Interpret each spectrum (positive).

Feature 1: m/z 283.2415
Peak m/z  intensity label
81.070    60        C6H9+
93.070    52        C7H9+
95.086    96        C7H11+
105.070   31        C8H9+
107.086   62        C8H11+
109.101   71        C8H13+
119.086   61        C9H11+
121.101   80        C9H13+
123.117   27        C9H15+
133.102   56        C10H13+
135.117   99        C10H15+
145.101   110       C11H13+
147.117   95        C11H15+
149.133   69        C11H17+
159.118   99        C12H15+
161.133   73        C12H17+
173.133   114       C13H17+
175.148   31        C13H19+
185.132   27        C14H17+
187.148   143       C14H19+
189.164   56        C14H21+
199.148   27        C15H19+
201.165   106       C15H21+
213.163   29        C16H21+
227.180   73        C17H23+
241.196   31        C18H25+
255.210   21        C19H27+
283.242   1000      C21H31+ (precursor)
Interpretation: The ion is C21H31+. Estimated probability 0.95. tR 305 s.
Ranked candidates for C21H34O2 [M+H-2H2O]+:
C=CC1CCC2C3C(O)CC4CC(O)CCC4(C)C3CCC12C 0.16
C=CC1CCC2C3CCC4CC(O)CCC4(C)C3CC(O)C12C 0.09
none of these 0.75

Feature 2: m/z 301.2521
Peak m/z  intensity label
81.070    468       C6H9+
93.070    232       C7H9+
95.086    498       C7H11+
105.070   367       C8H9+
107.086   416       C8H11+
109.101   566       C8H13+
119.085   415       C9H11+
121.101   571       C9H13+
123.117   517       C9H15+
131.086   204       C10H11+
133.101   604       C10H13+
135.117   487       C10H15+
145.101   412       C11H13+
147.117   517       C11H15+
149.133   283       C11H17+
159.117   518       C12H15+
161.133   390       C12H17+
171.117   183       C13H15+
173.133   533       C13H17+
175.149   248       C13H19+
187.149   488       C14H19+
199.148   335       C15H19+
213.165   248       C16H21+
241.196   240       C18H25+
255.210   610       C19H27+
283.207   283
283.243   1000      C21H31+
301.253   963       C21H33O+ (precursor)
Interpretation: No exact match. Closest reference: 22R-hydroxycholesterol (LMST01010086), CC(C)CCC(O)C(C)C1CCC2C3CC=C4CC(O)CCC4(C)C3CCC12C ([M+H-H2O]+ 385.3465), shifted by -84.0939 (-C6H12). Ion formula C21H33O+. Treat the relationship as a lead only. tR 305 s.

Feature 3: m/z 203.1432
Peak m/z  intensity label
67.055    93        C5H7+
69.070    65        C5H9+
79.054    70        C6H7+
81.070    380       C6H9+
83.086    64        C6H11+
91.054    94        C7H7+
93.070    326       C7H9+
95.086    650       C7H11+
105.070   260       C8H9+
107.086   573       C8H11+
109.101   419       C8H13+
119.086   227       C9H11+
121.101   541       C9H13+
123.117   68        C9H15+
131.086   46        C10H11+
133.101   314       C10H13+
135.117   124       C10H15+
143.086   366       C11H11+
145.101   144       C11H13+
147.117   671       C11H15+
157.101   114       C12H13+
159.117   377       C12H15+
161.096   49        C11H13O+
161.133   314       C12H17+
175.148   245       C13H19+
185.133   581       C14H17+
186.136   47
203.143   1000      C14H19O+ (precursor)
Interpretation: Level 3: related to the [M+H-2H2O]+ ion of 5-hydroxyculmorin, CC1(C)C(O)CCC2(C)C3C(O)CC2(C)C(O)C31, with -CH4 (-16.0313 Da). Ion formula C14H19O+. Treat the relationship as a lead only. tR 307 s.

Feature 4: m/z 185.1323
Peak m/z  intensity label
84.960    44
105.070   27        C8H9+
128.062   16
129.070   52        C10H9+
142.077   22
143.086   401       C11H11+
156.093   22
157.101   141       C12H13+
170.109   56        C13H14+•
185.133   1000      C14H17+ (precursor)
Interpretation: The ion is C14H17+. Estimated probability 1.00. tR 308 s.

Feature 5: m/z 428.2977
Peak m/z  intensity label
75.027    1000      C3H7S+
81.070    49        C6H9+
92.053    291       C3H10NS+
95.086    50        C7H11+
105.070   48        C8H9+
107.086   69        C8H11+
119.086   47        C9H11+
133.101   38
145.102   45        C11H13+
147.117   43        C11H15+
157.102   43        C12H13+
159.117   72        C12H15+
161.132   46        C12H17+
174.095   137       C8H16NOS+
185.133   45        C14H17+
199.148   70        C15H19+
201.163   39
209.133   131       C16H17+
213.164   100       C16H21+
227.144   90        C16H19O+
227.179   98        C17H23+
241.195   36
295.242   36
319.242   137       C24H31+
337.253   265       C24H33O+
338.255   36
380.297   46
428.298   432       C27H42NOS+ (precursor)
Interpretation: Tentative composition C27H42NOS+. Estimated probability 0.51. tR 308 s.

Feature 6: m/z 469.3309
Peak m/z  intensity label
57.070    43        C4H9+
75.027    51
77.022    80        C2H5O3+
95.086    72        C7H11+
107.086   91        C8H11+
109.101   99        C8H13+
121.101   67        C9H13+
132.102   69
133.101   55        C10H13+
135.116   82        C10H15+
147.117   60        C11H15+
171.138   1000      C10H19O2+
173.132   53
175.149   68        C13H19+
180.103   226
197.915   40
243.141   49
298.865   47
337.251   47        C24H33O+
405.059   48
405.209   61
429.231   73
447.243   417
451.326   56
452.289   48
465.253   94
Interpretation: The ion is C30H45O4+. Estimated probability 0.93. tR 313 s.

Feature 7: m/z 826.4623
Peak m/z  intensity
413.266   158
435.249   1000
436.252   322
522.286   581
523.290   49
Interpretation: No confident match or formula. tR 314 s.

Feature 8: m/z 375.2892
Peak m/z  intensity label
81.070    226       C6H9+
93.070    182       C7H9+
95.086    253       C7H11+
107.086   201       C8H11+
109.101   282       C8H13+
119.086   127       C9H11+
121.101   218       C9H13+
133.101   198       C10H13+
135.117   262       C10H15+
145.102   301       C11H13+
146.105   228
147.117   312       C11H15+
149.133   269       C11H17+
159.117   159       C12H15+
161.133   240       C12H17+
163.149   118       C12H19+
175.149   119       C13H19+
215.180   146       C16H23+
310.261   437
311.271   327
321.258   328       C24H33+
338.256   183
339.268   1000      C24H35O+
340.271   140
356.267   397
357.278   918       C24H37O2+
358.282   139
375.285   268
Interpretation: The ion is C24H39O3+. Estimated probability 1.00. tR 323 s.
Ranked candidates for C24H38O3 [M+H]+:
CC(CCC(=O)O)C1CCC2C3CCC4CCCCC4(C)C3CC(=O)C12C 0.07
CC(CCC(=O)O)C1CCC2C3C(=O)CC4CCCCC4(C)C3CCC12C 0.06
CC(CCC(=O)O)C1CCC2C3CCC4CCCC(=O)C4(C)C3CCC12C 0.04
none of these 0.83

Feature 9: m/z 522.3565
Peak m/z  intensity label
81.070    66        C6H9+
91.912    30
95.086    41        C7H11+
107.086   58        C8H11+
119.086   35
120.081   937       C8H10N+
121.102   37
145.101   31
149.133   40        C11H17+
159.117   34
161.133   71        C12H17+
163.149   35
166.086   1000      C9H12NO2+
167.090   34
175.149   41        C13H19+
191.145   33
213.164   53        C16H21+
215.180   63        C16H23+
271.709   33
321.257   165       C24H33+
339.269   152       C24H35O+
504.353   106
Interpretation: The ion is C33H48NO4+. Estimated probability 1.00. tR 323 s.
Ranked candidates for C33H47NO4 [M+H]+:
CC(CCC(=O)NC(Cc1ccccc1)C(=O)O)C1CCC2C3CC=C4CC(O)CCC4(C)C3CCC12C 0.48
none of these 0.52

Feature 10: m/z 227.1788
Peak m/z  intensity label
69.070    11        C5H9+
79.054    13        C6H7+
81.070    20        C6H9+
83.086    22        C6H11+
91.054    11        C7H7+
91.930    11
95.086    14        C7H11+
105.070   26        C8H9+
107.086   13        C8H11+
119.085   26        C9H11+
126.085   11
131.086   59        C10H11+
133.101   42        C10H13+
143.085   52        C11H11+
145.101   133       C11H13+
157.102   126       C12H13+
159.116   24        C12H15+
171.117   161       C13H15+
172.120   14
183.117   28        C14H15+
185.096   56
185.132   110       C14H17+
194.109   14
196.175   11
197.133   15        C15H17+
199.148   103       C15H19+
209.133   66
227.180   1000      C17H23+ (precursor)
Interpretation: The ion is C17H23+. Estimated probability 1.00. tR 325 s.

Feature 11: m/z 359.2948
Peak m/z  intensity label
67.055    86        C5H7+
81.070    274       C6H9+
83.086    114       C6H11+
85.065    595       C5H9O+
93.070    82        C7H9+
95.086    244       C7H11+
105.070   234       C8H9+
107.086   96        C8H11+
109.101   357       C8H13+
121.101   148       C9H13+
123.117   107       C9H15+
133.101   120       C10H13+
135.117   257       C10H15+
145.101   131       C11H13+
147.117   224       C11H15+
149.133   88        C11H17+
159.118   153       C12H15+
161.133   349       C12H17+
173.133   152       C13H17+
175.149   92        C13H19+
189.164   96        C14H21+
201.164   124       C15H21+
213.164   138       C16H21+
215.180   89        C16H23+
227.180   260       C17H23+
323.273   290       C24H35+
341.284   968       C24H37O+
359.295   1000      C24H39O2+ (precursor)
Interpretation: The ion is C24H39O2+. Estimated probability 1.00. tR 334 s.

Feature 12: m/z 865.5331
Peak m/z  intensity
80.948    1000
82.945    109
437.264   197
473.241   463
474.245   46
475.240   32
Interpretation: Not annotated. tR 347 s.

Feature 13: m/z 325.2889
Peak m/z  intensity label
56.955    44
81.070    117       C6H9+
95.086    99        C7H11+
107.086   53        C8H11+
109.101   117       C8H13+
119.085   84        C9H11+
121.102   65        C9H13+
145.101   71        C11H13+
147.117   97        C11H15+
149.132   85        C11H17+
161.133   208       C12H17+
163.149   74        C12H19+
175.148   59        C13H19+
183.969   48
189.164   109       C14H21+
213.163   68
215.180   215       C16H23+
229.195   62        C17H25+
255.208   76
269.227   58        C20H29+
325.289   1000      C24H37+ (precursor)
Interpretation: The ion is C24H37+. Estimated probability 0.96. tR 353 s.
Ranked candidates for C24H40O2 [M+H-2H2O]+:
CC(CCC=O)C1CCC2C3C(O)CC4CCCCC4(C)C3CCC12C 0.05
5beta-Cholanic acid, CC(CCC(=O)O)C1CCC2C3CCC4CCCCC4(C)C3CCC12C 0.04
CC(CCCO)C1CCC2C3CC=C4CC(O)CCC4(C)C3CCC12C 0.03
none of these 0.88

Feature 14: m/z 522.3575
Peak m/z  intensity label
81.070    90        C6H9+
91.914    54
95.086    63        C7H11+
107.086   67        C8H11+
120.081   811       C8H10N+
121.101   62        C9H13+
149.133   51        C11H17+
150.852   51
161.133   56        C12H17+
166.087   1000      C9H12NO2+
201.164   69        C15H21+
215.179   58
225.164   70        C17H21+
297.260   55
321.257   103       C24H33+
339.268   192       C24H35O+
385.892   53
497.854   56
504.346   363       C33H46NO3+
Interpretation: The ion is C33H48NO4+. Estimated probability 1.00. tR 363 s.

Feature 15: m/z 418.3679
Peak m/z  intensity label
58.066    215       C3H8N+
65.886    31
91.054    471       C7H7+
107.068   44
107.122   43
326.306   239       C20H40NO2+
418.370   1000      C27H48NO2+ (precursor)
Interpretation: Ion C27H48NO2+, likely [M]+ of C27H48NO2; structure open. Estimated probability 0.97. tR 366 s.
Ranked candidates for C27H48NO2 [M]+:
C[N+](C)(CCCCCCCCCCCCCCCCCC(=O)O)Cc1ccccc1 (in silico) 0.10
Benzyl-(1-hexyloxycarbonyl-undecyl)-dimethyl-ammonium, CCCCCCCCCCC(C(=O)OCCCCCC)[N+](C)(C)Cc1ccccc1 0.09
COC(=O)CCCCCCCCCCCCCCCC[N+](C)(C)Cc1ccccc1 (in silico) 0.03
none of these 0.78

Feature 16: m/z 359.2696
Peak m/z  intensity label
86.945    41
130.065   1000      C9H8N+
131.069   31
132.081   67        C9H10N+
141.004   32
142.010   36
156.081   804       C11H10N+
162.884   37
174.092   443       C11H12NO+
191.118   189       C11H15N2O+
229.787   40
241.922   37
341.258   157       C22H33N2O+
359.272   49        C22H35N2O2+ (precursor)
Interpretation: Ion C22H35N2O2+, likely [M+H]+ of C22H34N2O2; structure open. Class: Indoles and derivatives. Estimated probability 0.98. tR 371 s.
Ranked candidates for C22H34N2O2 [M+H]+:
CCCCCCCCCCC(=O)NC(CO)Cc1c[nH]c2ccccc12 (in silico) 0.21
none of these 0.79

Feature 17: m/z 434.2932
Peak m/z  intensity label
77.949    54
89.006    107       C3H5OS+
120.012   465       C3H6NO2S+
122.027   395       C3H8NO2S+
160.043   133       C6H10NO2S+
178.054   95        C6H12NO3S+
179.038   1000      C6H11O4S+
196.064   785       C6H14NO4S+
256.265   95
326.269   346       C19H36NO3+
351.105   60
358.241   468       C19H36NO3S+
Interpretation: Ion C22H44NO5S+, likely [M+H]+ of C22H43NO5S; structure open. Estimated probability 0.96. tR 406 s.
Ranked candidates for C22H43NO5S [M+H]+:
CCCCCCCCCCCCCCCC(=O)NC(CSCC(O)CO)C(=O)O 0.50
CCCCCCCCCCCCCCCC(=O)NC(CSC(CO)CO)C(=O)O 0.09
none of these 0.41

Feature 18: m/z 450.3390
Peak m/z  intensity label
75.027    1000      C3H7S+
85.065    49        C5H9O+
92.053    281       C3H10NS+
151.076   98        C9H11O2+
300.236   57        C17H34NOS+
323.273   48        C24H35+
402.338   61        C26H44NO2+
432.332   145       C27H46NOS+
450.339   56        C27H48NO2S+ (precursor)
Interpretation: Ion C27H48NO2S+, likely [M+H]+ of C27H47NO2S; structure open. Class: Steroids and steroid derivatives. Estimated probability 0.96. tR 415 s.
Ranked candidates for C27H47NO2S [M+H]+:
CSCCNC(=O)CCC(C)C1CCC2C3CCC4CC(O)CCC4(C)C3CCC12C (in silico) 0.21
none of these 0.79

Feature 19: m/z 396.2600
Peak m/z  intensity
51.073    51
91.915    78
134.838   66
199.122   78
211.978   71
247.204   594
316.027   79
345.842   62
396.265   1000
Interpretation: No confident match or formula. tR 453 s.

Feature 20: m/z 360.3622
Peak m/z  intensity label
58.066    223       C3H8N+
91.054    550       C7H7+
195.095   58
227.033   52
268.300   377       C18H38N+
360.363   1000      C25H46N+ (precursor)
Interpretation: [M]+ of C25H46N: Cetalkonium, CCCCCCCCCCCCCCCC[N+](C)(C)Cc1ccccc1, or an isomer much like it. Class: Benzene and substituted derivatives. Estimated probability 0.97. tR 457 s.
Ranked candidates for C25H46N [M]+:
Cetalkonium, CCCCCCCCCCCCCCCC[N+](C)(C)Cc1ccccc1 0.97
none of these 0.03

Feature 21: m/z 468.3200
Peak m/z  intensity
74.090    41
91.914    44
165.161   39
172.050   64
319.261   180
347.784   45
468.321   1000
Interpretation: Not annotated. tR 494 s.

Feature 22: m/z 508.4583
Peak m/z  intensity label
57.070    235       C4H9+
71.086    277       C5H11+
73.065    57        C4H9O+
85.101    186       C6H13+
89.060    1000
97.101    73        C7H13+
133.086   408
239.148   162       C10H23O6+
248.059   53
318.049   47
432.911   48
438.818   45
471.045   44
Interpretation: Ion C28H62NO6+, likely [M+NH4]+ of C28H58O6; structure open. Estimated probability 0.92. tR 552 s.
Ranked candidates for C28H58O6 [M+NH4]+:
2-[2-[2-[2-(2-octadecoxyethoxy)ethoxy]ethoxy]ethoxy]ethanol, CCCCCCCCCCCCCCCCCCOCCOCCOCCOCCOCCO 0.49
none of these 0.51

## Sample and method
Source: Rattus norvegicus
Acquired on: Q Exactive
Preparation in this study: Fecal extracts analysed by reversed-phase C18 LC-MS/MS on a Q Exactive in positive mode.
Setting: chronic disruption of rhythms
Material: feces
Treatment: control diet
Project: ONR Primary - Rat - fecal
